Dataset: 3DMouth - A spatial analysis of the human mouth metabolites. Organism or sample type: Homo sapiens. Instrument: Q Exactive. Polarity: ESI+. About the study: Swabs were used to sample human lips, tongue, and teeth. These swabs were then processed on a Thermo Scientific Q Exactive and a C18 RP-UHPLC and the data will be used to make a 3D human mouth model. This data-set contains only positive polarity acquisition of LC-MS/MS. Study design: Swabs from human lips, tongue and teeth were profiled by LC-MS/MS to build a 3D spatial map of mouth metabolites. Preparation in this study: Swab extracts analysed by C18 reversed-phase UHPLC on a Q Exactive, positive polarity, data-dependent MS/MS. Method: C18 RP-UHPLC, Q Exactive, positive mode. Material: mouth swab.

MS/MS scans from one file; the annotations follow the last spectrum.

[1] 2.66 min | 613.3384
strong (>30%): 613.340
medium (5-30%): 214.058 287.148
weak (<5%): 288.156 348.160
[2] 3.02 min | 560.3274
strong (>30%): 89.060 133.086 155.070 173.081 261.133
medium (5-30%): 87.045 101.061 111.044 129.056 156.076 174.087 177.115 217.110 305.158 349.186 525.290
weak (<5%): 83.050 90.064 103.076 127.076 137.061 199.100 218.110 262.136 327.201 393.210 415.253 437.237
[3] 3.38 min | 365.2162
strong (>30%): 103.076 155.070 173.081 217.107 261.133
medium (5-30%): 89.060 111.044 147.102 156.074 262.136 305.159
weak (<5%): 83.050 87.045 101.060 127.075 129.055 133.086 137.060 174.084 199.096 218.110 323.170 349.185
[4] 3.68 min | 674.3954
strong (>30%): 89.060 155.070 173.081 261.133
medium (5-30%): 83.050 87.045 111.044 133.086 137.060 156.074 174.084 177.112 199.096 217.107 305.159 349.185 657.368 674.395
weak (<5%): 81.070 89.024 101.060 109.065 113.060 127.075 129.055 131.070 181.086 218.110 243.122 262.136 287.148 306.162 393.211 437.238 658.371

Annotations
1 (613.3384): HO-PEG13-OH, OCCOCCOCCOCCOCCOCCOCCOCCOCCOCCOCCOCCOCCO; C26H54O14, [M+Na]+. No standard was run. Likely class: Organooxygen compounds. Another ion of the same compound would help confirm this.
2 (560.3274): The ion is C24H50NO13+.
Peaks:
525.290: C24H45O12+ (loss of H2O + NH3)
415.253: C18H39O10+ (loss of C6H11NO3)
305.158: C14H25O7+
261.133: C12H21O6+
137.061: C8H9O2+
129.056: C6H9O3+
111.044: C6H7O2+
103.076: C5H11O2+
101.061: C5H9O2+
89.060: C4H9O2+
87.045: C4H7O2+
3 (365.2162): Ion C17H33O8+, likely [M+H]+ of C17H32O8; structure open.
Peaks:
305.159: C14H25O7+ (loss of C3H8O)
261.133: C12H21O6+ (loss of C5H12O2)
217.107: C10H17O5+ (loss of C7H16O3)
147.102: C7H15O3+
137.060: C8H9O2+
129.055: C6H9O3+
111.044: C6H7O2+
103.076: C5H11O2+
89.060: C4H9O2+
83.050: C5H7O+
4 (674.3954): The ion is C28H61NNaO15+. Another ion of the same compound would help confirm this. Confidence 0.92.
Peaks:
674.395: C28H61NNaO15+ (precursor)
657.368: C28H58NaO15+ (loss of NH3)
393.211: C16H34NaO9+
177.112: C8H17O4+
137.060: C8H9O2+
129.055: C6H9O3+
127.075: C7H11O2+
111.044: C6H7O2+
109.065: C7H9O+
101.060: C5H9O2+
89.060: C4H9O2+
87.045: C4H7O2+
83.050: C5H7O+
